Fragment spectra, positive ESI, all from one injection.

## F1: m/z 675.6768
{"data": [[97.1009, 0.03], [109.1007, 0.03], [111.1167, 0.04], [114.0910, 0.04], [121.1015, 0.03], [123.1162, 0.02], [128.1069, 0.03], [135.1169, 0.05, "C10H15+"], [142.1226, 0.03], [149.1316, 0.04, "C11H17+"], [156.1386, 0.03], [163.1474, 0.03], [170.1532, 0.03], [184.1698, 0.03], [198.1846, 0.02], [212.2004, 0.02], [226.2177, 0.03], [240.2317, 0.02], [254.2475, 0.02], [268.2643, 0.02], [282.2792, 0.03], [303.3049, 0.13, "C22H39+"], [304.3076, 0.03], [321.3157, 0.22, "C22H41O+"], [322.3188, 0.06], [338.3422, 1.00, "C22H44NO+"], [339.3454, 0.26], [340.3482, 0.02]]}
Call: Ion formula C44H87N2O2+; adduct and structure open. Class: Fatty Acyls. Retention 552 s.

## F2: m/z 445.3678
{"data": [[83.0853, 0.02], [97.1019, 0.02], [121.0658, 0.02], [136.0872, 0.03], [137.0961, 0.04], [139.0738, 0.02], [149.0961, 0.07, "C10H13O+"], [150.0992, 0.02], [163.1114, 0.06, "C11H15O+"], [164.0826, 0.19, "C10H12O2+•"], [165.0899, 1.00, "C10H13O2+"], [166.0941, 0.11], [175.1104, 0.02], [177.0909, 0.07, "C11H13O2+"], [189.0944, 0.02], [191.1068, 0.06, "C12H15O2+"], [203.1058, 0.06, "C13H15O2+"], [203.1422, 0.02], [204.1090, 0.02], [205.1224, 0.16, "C13H17O2+"], [206.1246, 0.03], [217.1218, 0.02], [219.1382, 0.04], [231.1379, 0.05, "C15H19O2+"], [427.3553, 0.07, "C29H47O2+ (H2O lost)"], [428.3644, 0.45, "C29H48O2+•"], [429.3655, 0.14], [430.3735, 0.02]]}
Call: Ion formula C29H49O3+; adduct and structure open. Class: Prenol lipids. Retention 536 s.

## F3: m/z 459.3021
{"data": [[147.1158, 0.07, "C11H15+"], [235.0512, 0.90, "C12H12O3P+"], [236.0586, 0.09], [291.1145, 1.00, "C16H20O3P+"], [292.1197, 0.22], [293.1259, 0.05], [347.1773, 0.96, "C20H28O3P+"], [348.1799, 0.18], [403.2443, 0.13], [404.2420, 0.09], [457.3516, 0.04]]}
Call: C28H44O3P+; most likely C28H43O3P as [M+H]+. No structure assigned. Class: Benzene and substituted derivatives. Retention 563 s.
Possible structures for C28H43O3P [M+H]+ (probability): bis(2,4-ditert-butylphenyl) hydrogen phosphite, CC(C)(C)c1ccc(OP(O)Oc2ccc(C(C)(C)C)cc2C(C)(C)C)c(C(C)(C)C)c1 49%; bis(3,5-ditert-butylphenyl) hydrogen phosphite, CC(C)(C)c1cc(OP(O)Oc2cc(C(C)(C)C)cc(C(C)(C)C)c2)cc(C(C)(C)C)c1 3%; bis(3,4-ditert-butylphenyl) hydrogen phosphite, CC(C)(C)c1ccc(OP(O)Oc2ccc(C(C)(C)C)c(C(C)(C)C)c2)cc1C(C)(C)C 3%; not listed 45%

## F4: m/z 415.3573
{"data": [[123.0797, 0.03], [151.0747, 1.00, "C9H11O2+"], [152.0788, 0.10], [165.0907, 0.02], [177.0902, 0.08, "C11H13O2+"], [191.1062, 0.23, "C12H15O2+"], [192.1084, 0.02], [205.1216, 0.05, "C13H17O2+"], [206.1258, 0.01]]}
Call: Tentative composition C28H47O2+. Class: Prenol lipids. Retention 519 s.

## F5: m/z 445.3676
{"data": [[109.1014, 0.02], [123.0800, 0.04, "C8H11O+"], [135.0813, 0.02], [139.0746, 0.02], [149.0954, 0.06, "C10H13O+"], [150.0665, 0.03], [151.0749, 1.00, "C9H11O2+"], [152.0778, 0.08], [163.1109, 0.05, "C11H15O+"], [165.0911, 0.36, "C10H13O2+"], [166.0931, 0.05], [173.0943, 0.02], [175.1105, 0.02], [177.0884, 0.06], [187.1100, 0.02], [189.0910, 0.04], [189.1281, 0.02], [191.1063, 0.23, "C12H15O2+"], [192.1119, 0.03], [203.1044, 0.03], [203.1443, 0.02], [205.1223, 0.11, "C13H17O2+"], [206.1243, 0.02], [219.1379, 0.02], [231.1390, 0.02], [400.3362, 0.03], [427.3531, 0.02], [429.3300, 0.02]]}
Call: Tentative composition C29H49O3+. Class: Prenol lipids. Retention 506 s.

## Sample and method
Organism or sample type: Mus musculus
Instrument: impact
Preparation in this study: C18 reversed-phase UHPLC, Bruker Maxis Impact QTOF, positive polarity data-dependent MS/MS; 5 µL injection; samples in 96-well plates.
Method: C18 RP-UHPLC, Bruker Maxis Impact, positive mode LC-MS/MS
